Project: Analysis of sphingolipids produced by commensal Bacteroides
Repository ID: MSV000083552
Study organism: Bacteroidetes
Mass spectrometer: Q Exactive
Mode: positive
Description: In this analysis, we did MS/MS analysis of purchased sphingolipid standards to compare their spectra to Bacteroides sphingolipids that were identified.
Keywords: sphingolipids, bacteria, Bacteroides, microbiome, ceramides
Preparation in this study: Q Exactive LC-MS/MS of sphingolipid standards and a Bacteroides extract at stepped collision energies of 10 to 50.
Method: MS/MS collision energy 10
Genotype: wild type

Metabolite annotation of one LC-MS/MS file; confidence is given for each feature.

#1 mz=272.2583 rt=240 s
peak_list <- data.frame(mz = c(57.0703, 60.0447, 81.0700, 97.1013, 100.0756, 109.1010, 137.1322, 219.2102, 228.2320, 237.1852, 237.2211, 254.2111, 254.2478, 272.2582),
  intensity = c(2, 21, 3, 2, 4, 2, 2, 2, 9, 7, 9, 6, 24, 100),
  label = c("C4H9+", "C2H6NO+", "C6H9+", "C7H13+", "C5H10NO+", "C8H13+", "C10H17+", "C16H27+ (2 H2O + NH3 lost)", "C14H30NO+ (C2H4O lost)", NA, "C16H29O+ (H2O + NH3 lost)", NA, "C16H32NO+ (H2O lost)", "C16H34NO2+ (precursor)"))
Annotation?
Ion formula C16H34NO2+; adduct and structure open.
Possible structures for C16H33NO2 [M+H]+ (probability): 3-dehydrohexadecasphinganine, CCCCCCCCCCCCCC(=O)C(N)CO (8%); N-(1-hydroxyethyl)tetradecanamide, CCCCCCCCCCCCCC(=O)NC(C)O (3%); something else (89%)

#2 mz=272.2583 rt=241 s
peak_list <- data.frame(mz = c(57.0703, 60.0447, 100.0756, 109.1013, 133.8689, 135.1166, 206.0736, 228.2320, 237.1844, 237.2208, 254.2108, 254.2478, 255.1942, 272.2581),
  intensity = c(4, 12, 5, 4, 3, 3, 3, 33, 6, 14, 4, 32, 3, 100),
  label = c("C4H9+", "C2H6NO+", "C5H10NO+", "C8H13+", NA, "C10H15+", NA, "C14H30NO+ (C2H4O lost)", NA, "C16H29O+ (H2O + NH3 lost)", NA, "C16H32NO+ (H2O lost)", NA, "C16H34NO2+ (precursor)"))
Which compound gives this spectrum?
Ion C16H34NO2+, likely [M+H]+ of C16H33NO2; structure open.

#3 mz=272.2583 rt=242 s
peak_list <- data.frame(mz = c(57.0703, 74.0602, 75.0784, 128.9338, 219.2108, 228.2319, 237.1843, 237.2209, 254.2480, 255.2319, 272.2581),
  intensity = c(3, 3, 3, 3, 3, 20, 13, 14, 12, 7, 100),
  label = c("C4H9+", "C3H8NO+", NA, NA, "C16H27+ (2 H2O + NH3 lost)", "C14H30NO+ (C2H4O lost)", NA, "C16H29O+ (H2O + NH3 lost)", "C16H32NO+ (H2O lost)", "C16H31O2+ (NH3 lost)", "C16H34NO2+ (precursor)"))
Which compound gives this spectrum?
Ion formula C16H34NO2+; adduct and structure open.

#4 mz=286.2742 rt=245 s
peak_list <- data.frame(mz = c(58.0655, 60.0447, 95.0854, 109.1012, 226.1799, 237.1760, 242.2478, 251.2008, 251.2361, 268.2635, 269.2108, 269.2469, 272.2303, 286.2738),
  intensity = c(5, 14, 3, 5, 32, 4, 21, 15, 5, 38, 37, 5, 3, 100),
  label = c("C3H8N+", "C2H6NO+", "C7H11+", "C8H13+", NA, NA, "C15H32NO+ (C2H4O lost)", NA, "C17H31O+ (H2O + NH3 lost)", "C17H34NO+ (H2O lost)", NA, "C17H33O2+ (NH3 lost)", NA, "C17H36NO2+ (precursor)"))
Identity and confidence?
Ion formula C17H36NO2+; adduct and structure open.

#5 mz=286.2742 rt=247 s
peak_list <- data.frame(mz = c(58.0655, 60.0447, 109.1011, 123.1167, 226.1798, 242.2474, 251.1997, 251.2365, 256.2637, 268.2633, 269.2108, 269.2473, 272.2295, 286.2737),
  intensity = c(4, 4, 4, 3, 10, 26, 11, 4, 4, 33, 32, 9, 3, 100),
  label = c("C3H8N+", "C2H6NO+", "C8H13+", "C9H15+", NA, "C15H32NO+ (C2H4O lost)", NA, "C17H31O+ (H2O + NH3 lost)", "C16H34NO+ (CH2O lost)", "C17H34NO+ (H2O lost)", NA, "C17H33O2+ (NH3 lost)", NA, "C17H36NO2+ (precursor)"))
Which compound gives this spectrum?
Ion formula C17H36NO2+; adduct and structure open.

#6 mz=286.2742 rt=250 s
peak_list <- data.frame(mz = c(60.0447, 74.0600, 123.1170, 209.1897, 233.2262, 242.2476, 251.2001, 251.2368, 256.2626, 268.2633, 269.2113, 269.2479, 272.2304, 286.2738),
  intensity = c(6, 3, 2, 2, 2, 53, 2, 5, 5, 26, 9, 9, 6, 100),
  label = c("C2H6NO+", "C3H8NO+", NA, NA, NA, "C15H32NO+ (C2H4O lost)", NA, "C17H31O+ (H2O + NH3 lost)", "C16H34NO+ (CH2O lost)", "C17H34NO+ (H2O lost)", NA, "C17H33O2+ (NH3 lost)", NA, "C17H36NO2+ (precursor)"))
What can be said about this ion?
Ion formula C17H36NO2+; adduct and structure open.

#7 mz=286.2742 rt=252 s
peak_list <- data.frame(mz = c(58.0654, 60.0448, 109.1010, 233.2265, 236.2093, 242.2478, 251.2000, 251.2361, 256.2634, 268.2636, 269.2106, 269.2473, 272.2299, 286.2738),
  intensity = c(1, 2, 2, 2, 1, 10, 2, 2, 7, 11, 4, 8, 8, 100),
  label = c("C3H8N+", "C2H6NO+", "C8H13+", "C17H29+ (2 H2O + NH3 lost)", NA, "C15H32NO+ (C2H4O lost)", NA, "C17H31O+ (H2O + NH3 lost)", "C16H34NO+ (CH2O lost)", "C17H34NO+ (H2O lost)", NA, "C17H33O2+ (NH3 lost)", NA, "C17H36NO2+ (precursor)"))
Which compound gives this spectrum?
Ion formula C17H36NO2+; adduct and structure open.

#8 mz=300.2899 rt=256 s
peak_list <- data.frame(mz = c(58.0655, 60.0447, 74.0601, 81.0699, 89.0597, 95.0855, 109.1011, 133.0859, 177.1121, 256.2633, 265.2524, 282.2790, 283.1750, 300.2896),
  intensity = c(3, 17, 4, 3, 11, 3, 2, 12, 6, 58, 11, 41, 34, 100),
  label = c("C3H8N+", "C2H6NO+", "C3H8NO+", "C6H9+", NA, "C7H11+", "C8H13+", NA, NA, "C16H34NO+ (C2H4O lost)", "C18H33O+ (H2O + NH3 lost)", "C18H36NO+ (H2O lost)", NA, "C18H38NO2+ (precursor)"))
Which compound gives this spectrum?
Ion formula C18H38NO2+; adduct and structure open.

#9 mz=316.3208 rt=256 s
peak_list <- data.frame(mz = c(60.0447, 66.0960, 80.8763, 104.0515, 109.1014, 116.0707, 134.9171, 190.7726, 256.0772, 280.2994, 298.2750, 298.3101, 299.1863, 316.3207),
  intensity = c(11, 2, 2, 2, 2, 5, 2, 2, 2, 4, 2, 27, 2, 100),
  label = c("C2H6NO+", NA, NA, NA, "C8H13+", NA, NA, NA, NA, "C19H38N+ (2 H2O lost)", NA, "C19H40NO+ (H2O lost)", NA, "C19H42NO2+ (precursor)"))
Which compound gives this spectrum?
Ion C19H42NO2+, likely [M+H]+ of C19H41NO2; structure open.

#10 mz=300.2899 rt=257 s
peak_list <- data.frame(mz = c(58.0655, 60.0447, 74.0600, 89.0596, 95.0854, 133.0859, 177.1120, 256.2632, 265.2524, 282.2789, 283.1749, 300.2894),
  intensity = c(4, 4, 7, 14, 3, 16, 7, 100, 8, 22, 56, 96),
  label = c(NA, "C2H6NO+", "C3H8NO+", NA, NA, NA, NA, "C16H34NO+ (C2H4O lost)", "C18H33O+ (H2O + NH3 lost)", "C18H36NO+ (H2O lost)", NA, "C18H38NO2+ (precursor)"))
What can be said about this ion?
Ion formula C18H38NO2+; adduct and structure open.

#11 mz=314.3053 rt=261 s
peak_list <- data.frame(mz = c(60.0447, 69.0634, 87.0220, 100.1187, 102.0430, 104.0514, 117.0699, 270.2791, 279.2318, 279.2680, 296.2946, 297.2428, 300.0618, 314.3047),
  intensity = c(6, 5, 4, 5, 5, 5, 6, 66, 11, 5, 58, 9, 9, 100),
  label = c("C2H6NO+", NA, NA, NA, NA, NA, NA, "C17H36NO+ (C2H4O lost)", NA, "C19H35O+ (H2O + NH3 lost)", "C19H38NO+ (H2O lost)", NA, NA, "C19H40NO2+ (precursor)"))
Identity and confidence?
Ion formula C19H40NO2+; adduct and structure open.
Possible structures for C19H39NO2 [M+H]+ (probability): 3-amino-2-hydroxynonadecan-4-one, CCCCCCCCCCCCCCCC(=O)C(N)C(C)O (18%); something else (82%)

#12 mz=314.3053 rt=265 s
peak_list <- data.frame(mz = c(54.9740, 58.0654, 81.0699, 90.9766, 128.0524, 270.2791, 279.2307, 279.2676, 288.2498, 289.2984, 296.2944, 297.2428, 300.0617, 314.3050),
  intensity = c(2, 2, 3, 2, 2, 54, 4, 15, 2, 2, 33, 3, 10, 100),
  label = c(NA, NA, "C6H9+", NA, NA, "C17H36NO+ (C2H4O lost)", NA, "C19H35O+ (H2O + NH3 lost)", NA, NA, "C19H38NO+ (H2O lost)", NA, NA, "C19H40NO2+ (precursor)"))
What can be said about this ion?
Ion formula C19H40NO2+; adduct and structure open.
Possible structures for C19H39NO2 [M+H]+ (probability): 3-amino-2-hydroxynonadecan-4-one, CCCCCCCCCCCCCCCC(=O)C(N)C(C)O (19%); something else (81%)

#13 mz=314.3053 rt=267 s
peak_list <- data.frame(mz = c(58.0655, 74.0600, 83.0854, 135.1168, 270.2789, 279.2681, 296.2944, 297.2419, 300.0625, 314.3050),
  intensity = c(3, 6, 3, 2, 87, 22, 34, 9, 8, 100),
  label = c(NA, "C3H8NO+", NA, NA, "C17H36NO+ (C2H4O lost)", "C19H35O+ (H2O + NH3 lost)", "C19H38NO+ (H2O lost)", NA, NA, "C19H40NO2+ (precursor)"))
What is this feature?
Ion formula C19H40NO2+; adduct and structure open.
Possible structures for C19H39NO2 [M+H]+ (probability): 3-amino-2-hydroxynonadecan-4-one, CCCCCCCCCCCCCCCC(=O)C(N)C(C)O (19%); something else (81%)

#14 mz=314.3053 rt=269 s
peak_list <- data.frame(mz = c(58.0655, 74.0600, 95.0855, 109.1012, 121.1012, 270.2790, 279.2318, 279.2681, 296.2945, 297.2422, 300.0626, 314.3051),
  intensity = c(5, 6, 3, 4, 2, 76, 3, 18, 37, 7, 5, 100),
  label = c("C3H8N+", "C3H8NO+", "C7H11+", "C8H13+", NA, "C17H36NO+ (C2H4O lost)", NA, "C19H35O+ (H2O + NH3 lost)", "C19H38NO+ (H2O lost)", NA, NA, "C19H40NO2+ (precursor)"))
Best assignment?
Ion formula C19H40NO2+; adduct and structure open.
Possible structures for C19H39NO2 [M+H]+ (probability): 3-amino-2-hydroxynonadecan-4-one, CCCCCCCCCCCCCCCC(=O)C(N)C(C)O (19%); something else (81%)

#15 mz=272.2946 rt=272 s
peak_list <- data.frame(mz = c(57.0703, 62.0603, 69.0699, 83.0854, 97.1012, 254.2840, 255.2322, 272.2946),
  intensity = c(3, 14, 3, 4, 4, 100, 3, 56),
  label = c(NA, "C2H8NO+", NA, NA, NA, "C17H36N+ (H2O lost)", NA, "C17H38NO+ (precursor)"))
Which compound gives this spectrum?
Ion C17H38NO+, likely [M+H]+ of C17H37NO; structure open.
Possible structures for C17H37NO [M+H]+ (probability): CCCCCCCCCCCCCC(C)NCCO (in silico) (10%); 1-(pentadecan-2-ylamino)ethanol, CCCCCCCCCCCCCC(C)NC(C)O (3%); something else (87%)

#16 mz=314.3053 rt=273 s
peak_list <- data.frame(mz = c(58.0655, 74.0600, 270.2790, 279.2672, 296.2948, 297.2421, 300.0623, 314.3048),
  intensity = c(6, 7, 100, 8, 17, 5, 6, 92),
  label = c("C3H8N+", "C3H8NO+", "C17H36NO+ (C2H4O lost)", "C19H35O+ (H2O + NH3 lost)", "C19H38NO+ (H2O lost)", NA, NA, "C19H40NO2+ (precursor)"))
Best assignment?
Ion formula C19H40NO2+; adduct and structure open.
Possible structures for C19H39NO2 [M+H]+ (probability): 3-amino-2-hydroxynonadecan-4-one, CCCCCCCCCCCCCCCC(=O)C(N)C(C)O (19%); something else (81%)

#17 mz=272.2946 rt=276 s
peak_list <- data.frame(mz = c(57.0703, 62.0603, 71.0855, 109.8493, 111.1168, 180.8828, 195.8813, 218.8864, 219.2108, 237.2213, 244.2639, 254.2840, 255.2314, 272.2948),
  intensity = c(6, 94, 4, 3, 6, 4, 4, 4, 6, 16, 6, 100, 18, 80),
  label = c("C4H9+", "C2H8NO+", "C5H11+", NA, "C8H15+", NA, NA, NA, NA, NA, "C15H34NO+ (C2H4 lost)", "C17H36N+ (H2O lost)", NA, "C17H38NO+ (precursor)"))
Annotation?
Ion C17H38NO+, likely [M+H]+ of C17H37NO; structure open.
Possible structures for C17H37NO [M+H]+ (probability): CCCCCCCCCCCCCC(C)NCCO (in silico) (10%); 1-(pentadecan-2-ylamino)ethanol, CCCCCCCCCCCCCC(C)NC(C)O (3%); something else (87%)

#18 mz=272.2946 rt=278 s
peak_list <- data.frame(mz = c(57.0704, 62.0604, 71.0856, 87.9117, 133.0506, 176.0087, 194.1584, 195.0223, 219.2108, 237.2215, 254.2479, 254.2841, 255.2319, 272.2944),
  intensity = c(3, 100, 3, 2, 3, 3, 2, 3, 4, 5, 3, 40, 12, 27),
  label = c(NA, "C2H8NO+", NA, NA, NA, NA, NA, NA, NA, NA, NA, "C17H36N+ (H2O lost)", NA, "C17H38NO+ (precursor)"))
Annotation?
Ion C17H38NO+, likely [M+H]+ of C17H37NO; structure open.
Possible structures for C17H37NO [M+H]+ (probability): CCCCCCCCCCCCCC(C)NCCO (in silico) (10%); 1-(pentadecan-2-ylamino)ethanol, CCCCCCCCCCCCCC(C)NC(C)O (3%); something else (87%)

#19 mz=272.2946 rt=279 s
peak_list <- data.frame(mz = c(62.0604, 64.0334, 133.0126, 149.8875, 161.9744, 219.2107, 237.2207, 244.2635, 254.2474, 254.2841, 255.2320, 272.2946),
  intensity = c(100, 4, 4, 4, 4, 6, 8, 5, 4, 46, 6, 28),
  label = c("C2H8NO+", NA, NA, NA, NA, NA, NA, "C15H34NO+ (C2H4 lost)", NA, "C17H36N+ (H2O lost)", NA, "C17H38NO+ (precursor)"))
Annotation?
Ion C17H38NO+, likely [M+H]+ of C17H37NO; structure open.
Possible structures for C17H37NO [M+H]+ (probability): CCCCCCCCCCCCCC(C)NCCO (in silico) (10%); 1-(pentadecan-2-ylamino)ethanol, CCCCCCCCCCCCCC(C)NC(C)O (3%); something else (87%)

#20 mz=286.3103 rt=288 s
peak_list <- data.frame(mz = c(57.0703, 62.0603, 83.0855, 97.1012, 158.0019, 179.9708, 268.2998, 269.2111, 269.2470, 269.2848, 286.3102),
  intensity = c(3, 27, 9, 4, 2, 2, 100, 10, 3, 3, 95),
  label = c(NA, "C2H8NO+", "C6H11+", "C7H13+", NA, NA, "C18H38N+ (H2O lost)", NA, NA, NA, "C18H40NO+ (precursor)"))
Which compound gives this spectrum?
Ion C18H40NO+, likely [M+H]+ of C18H39NO; structure open.

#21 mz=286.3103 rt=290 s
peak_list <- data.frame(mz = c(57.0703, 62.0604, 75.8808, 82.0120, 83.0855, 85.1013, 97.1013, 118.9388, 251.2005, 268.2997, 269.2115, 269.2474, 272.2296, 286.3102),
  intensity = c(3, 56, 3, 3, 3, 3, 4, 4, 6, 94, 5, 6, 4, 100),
  label = c(NA, "C2H8NO+", NA, NA, NA, NA, NA, NA, NA, "C18H38N+ (H2O lost)", NA, NA, NA, "C18H40NO+ (precursor)"))
Identity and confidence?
Ion C18H40NO+, likely [M+H]+ of C18H39NO; structure open.

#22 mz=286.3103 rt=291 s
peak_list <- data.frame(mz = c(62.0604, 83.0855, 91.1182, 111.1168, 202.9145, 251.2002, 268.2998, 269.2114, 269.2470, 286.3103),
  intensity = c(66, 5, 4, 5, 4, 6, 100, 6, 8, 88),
  label = c("C2H8NO+", "C6H11+", NA, "C8H15+", NA, NA, "C18H38N+ (H2O lost)", NA, NA, "C18H40NO+ (precursor)"))
Best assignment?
Ion C18H40NO+, likely [M+H]+ of C18H39NO; structure open.

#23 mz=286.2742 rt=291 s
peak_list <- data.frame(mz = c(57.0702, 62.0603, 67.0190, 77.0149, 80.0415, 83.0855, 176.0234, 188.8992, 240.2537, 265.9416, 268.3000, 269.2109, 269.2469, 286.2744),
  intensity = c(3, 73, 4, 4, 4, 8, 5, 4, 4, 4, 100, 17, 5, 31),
  label = c(NA, "C2H8NO+", NA, NA, NA, "C6H11+", NA, NA, NA, NA, NA, NA, "C17H33O2+ (NH3 lost)", "C17H36NO2+ (precursor)"))
What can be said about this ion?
Lipid: NAE 15:0 (C17H35NO2, [M+H]+).

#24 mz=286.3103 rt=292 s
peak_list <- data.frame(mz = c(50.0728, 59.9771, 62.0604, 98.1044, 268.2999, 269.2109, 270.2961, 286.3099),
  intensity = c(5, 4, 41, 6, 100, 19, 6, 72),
  label = c(NA, NA, "C2H8NO+", NA, "C18H38N+ (H2O lost)", NA, NA, "C18H40NO+ (precursor)"))
Which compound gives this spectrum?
Ion formula C18H40NO+; adduct and structure open.

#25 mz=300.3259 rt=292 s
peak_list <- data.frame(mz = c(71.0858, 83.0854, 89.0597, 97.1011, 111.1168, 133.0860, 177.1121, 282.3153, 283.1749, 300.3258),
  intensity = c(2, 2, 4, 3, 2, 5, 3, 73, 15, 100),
  label = c(NA, NA, NA, "C7H13+", NA, NA, NA, "C19H40N+ (H2O lost)", NA, "C19H42NO+ (precursor)"))
Annotation?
Ion formula probably C19H42NO+.
Possible structures for C19H41NO [M+H]+ (probability): 1-aminononadecan-2-ol, CCCCCCCCCCCCCCCCCC(O)CN (12%); something else (88%)

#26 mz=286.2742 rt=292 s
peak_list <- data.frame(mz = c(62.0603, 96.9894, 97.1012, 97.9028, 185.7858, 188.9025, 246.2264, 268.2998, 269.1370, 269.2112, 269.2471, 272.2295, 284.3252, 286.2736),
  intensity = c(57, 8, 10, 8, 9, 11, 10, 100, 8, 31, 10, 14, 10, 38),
  label = c("C2H8NO+", NA, "C7H13+", NA, NA, NA, NA, NA, NA, NA, "C17H33O2+ (NH3 lost)", NA, NA, "C17H36NO2+ (precursor)"))
What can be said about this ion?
[M+H]+ of NAE 15:0, C17H35NO2 (rule-based lipid annotation).

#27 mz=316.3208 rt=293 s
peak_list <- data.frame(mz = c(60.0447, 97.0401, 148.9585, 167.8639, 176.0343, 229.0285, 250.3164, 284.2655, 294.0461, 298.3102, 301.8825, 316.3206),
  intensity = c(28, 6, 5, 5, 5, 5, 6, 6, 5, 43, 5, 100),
  label = c("C2H6NO+", NA, NA, NA, NA, NA, NA, NA, NA, "C19H40NO+ (H2O lost)", NA, "C19H42NO2+ (precursor)"))
Best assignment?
Ion formula C19H42NO2+; adduct and structure open.

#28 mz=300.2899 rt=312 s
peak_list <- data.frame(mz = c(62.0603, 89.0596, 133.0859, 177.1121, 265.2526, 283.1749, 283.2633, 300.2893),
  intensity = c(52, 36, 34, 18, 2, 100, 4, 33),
  label = c("C2H8NO+", NA, NA, NA, NA, NA, NA, "C18H38NO2+ (precursor)"))
Best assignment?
Lipid: NAE 16:0 (C18H37NO2, [M+H]+). The spectrum gives chain length, not branching or attachment site.
